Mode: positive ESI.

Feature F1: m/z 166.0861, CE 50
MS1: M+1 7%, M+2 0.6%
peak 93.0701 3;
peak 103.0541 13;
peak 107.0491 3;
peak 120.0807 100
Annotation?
Putatively Phenylalanine (C9H11NO2, [M+H]+): NC(Cc1ccccc1)C(=O)O. It comes off at 16.3 min.
Peak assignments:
  m/z 93.0701 C7H9+ (C2H3NO2 lost)
  m/z 103.0541 C8H7+ (CH5NO2 lost)
  m/z 107.0491 C7H7O+ (C2H5NO lost)
  m/z 120.0807 C8H10N+ (CH2O2 lost)

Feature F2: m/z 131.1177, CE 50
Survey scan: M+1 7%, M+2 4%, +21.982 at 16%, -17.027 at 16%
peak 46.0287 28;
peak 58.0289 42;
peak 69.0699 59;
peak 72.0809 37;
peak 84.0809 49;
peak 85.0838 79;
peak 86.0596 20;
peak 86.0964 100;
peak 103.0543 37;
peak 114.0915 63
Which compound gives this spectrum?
C6H15N2O+; most likely C6H14N2O as [M+H]+. No structure assigned. Estimated probability 0.94. It comes off at 16.3 min.
Possible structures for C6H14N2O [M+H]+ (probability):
  N-(5-aminopentyl)formamide, NCCCCCNC=O: 45%
  none of these: 55%
Peak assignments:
  m/z 46.0287 CH4NO+ (C5H11N lost)
  m/z 58.0289 C2H4NO+ (C4H11N lost)
  m/z 69.0699 C5H9+ (CH6N2O lost)
  m/z 72.0809 C4H10N+ (C2H5NO lost)
  m/z 84.0809 C5H10N+ (CH5NO lost)
  m/z 86.0596 C4H8NO+ (C2H7N lost)
  m/z 86.0964 C5H12N+ (CH3NO lost)
  m/z 114.0915 C6H12NO+ (NH3 lost)

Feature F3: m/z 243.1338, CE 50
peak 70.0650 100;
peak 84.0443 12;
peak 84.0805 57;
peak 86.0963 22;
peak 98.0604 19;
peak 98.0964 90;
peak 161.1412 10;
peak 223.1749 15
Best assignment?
C11H19N2O4+; most likely C11H18N2O4 as [M+H]+. No structure assigned. Estimated probability 0.94. It comes off at 16.3 min.
Peak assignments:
  m/z 70.0650 C4H8N+
  m/z 84.0443 C4H6NO+
  m/z 84.0805 C5H10N+
  m/z 86.0963 C5H12N+
  m/z 98.0604 C5H8NO+
  m/z 98.0964 C6H12N+

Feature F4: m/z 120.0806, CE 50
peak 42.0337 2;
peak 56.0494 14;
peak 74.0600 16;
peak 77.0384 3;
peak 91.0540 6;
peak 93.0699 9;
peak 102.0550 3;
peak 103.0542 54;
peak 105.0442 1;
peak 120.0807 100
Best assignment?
The ion is C8H10N+. Possibly formed in the source. Estimated probability 1.00. It comes off at 16.4 min.
Peak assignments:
  m/z 56.0494 C3H6N+ (C5H4 lost)
  m/z 77.0384 C6H5+ (C2H5N lost)
  m/z 91.0540 C7H7+ (CH3N lost)
  m/z 93.0699 C7H9+ (HCN lost)
  m/z 103.0542 C8H7+ (NH3 lost)
  m/z 120.0807 C8H10N+ (precursor)

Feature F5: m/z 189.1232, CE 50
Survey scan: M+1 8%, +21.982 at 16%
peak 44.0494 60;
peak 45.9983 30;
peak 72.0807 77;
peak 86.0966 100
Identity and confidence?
The ion is C8H17N2O3+. Possibly formed in the source. Estimated probability 0.99. It comes off at 16.4 min.
Peak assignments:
  m/z 44.0494 C2H6N+
  m/z 72.0807 C4H10N+
  m/z 86.0966 C5H12N+

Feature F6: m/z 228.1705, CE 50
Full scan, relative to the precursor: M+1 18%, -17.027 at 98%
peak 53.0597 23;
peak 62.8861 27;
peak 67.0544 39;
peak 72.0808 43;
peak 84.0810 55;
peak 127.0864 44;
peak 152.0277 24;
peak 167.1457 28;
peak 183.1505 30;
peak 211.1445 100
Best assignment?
The ion is C11H22N3O2+. Estimated probability 0.96. It comes off at 16.3 min.
Peak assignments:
  m/z 67.0544 C5H7+
  m/z 72.0808 C4H10N+
  m/z 84.0810 C5H10N+
  m/z 127.0864 C6H11N2O+
  m/z 211.1445 C11H19N2O2+ (NH3 lost)

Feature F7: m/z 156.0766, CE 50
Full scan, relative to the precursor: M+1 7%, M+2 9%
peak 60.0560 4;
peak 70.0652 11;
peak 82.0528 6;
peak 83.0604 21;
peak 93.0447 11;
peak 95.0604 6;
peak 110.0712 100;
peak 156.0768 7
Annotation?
Neutral formula C6H9N3O2 ([M+H]+); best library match histidine, SMILES NC(Cc1cnc[nH]1)C(=O)O. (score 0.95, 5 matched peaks). It comes off at 16.3 min.
Peak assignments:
  m/z 83.0604 C4H7N2+ (*Cc1cnc[nH]1)
  m/z 93.0447 C5H5N2+ (CH5NO2 lost)
  m/z 95.0604 C5H7N2+ (CH3NO2 lost)
  m/z 110.0712 C5H8N3+ histidine immonium
  m/z 156.0768 C6H10N3O2+ (precursor)

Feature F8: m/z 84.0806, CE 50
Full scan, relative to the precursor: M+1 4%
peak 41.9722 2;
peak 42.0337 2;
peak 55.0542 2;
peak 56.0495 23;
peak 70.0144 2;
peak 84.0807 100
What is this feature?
The ion is C5H10N+. Possibly formed in the source. Estimated probability 1.00. It comes off at 16.3 min.
Peak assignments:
  m/z 42.0337 C2H4N+ (C3H6 lost)
  m/z 55.0542 C4H7+ (CH3N lost)
  m/z 56.0495 C3H6N+ (C2H4 lost)
  m/z 84.0807 C5H10N+ (precursor)

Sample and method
Sample origin: Escherichia coli
Mass spectrometer: Thermo Orbitrap Exploris 240
Sample: time: 4 h; strain: clinical isolate; dose: 4x MIC; material: culture supernatant
Project: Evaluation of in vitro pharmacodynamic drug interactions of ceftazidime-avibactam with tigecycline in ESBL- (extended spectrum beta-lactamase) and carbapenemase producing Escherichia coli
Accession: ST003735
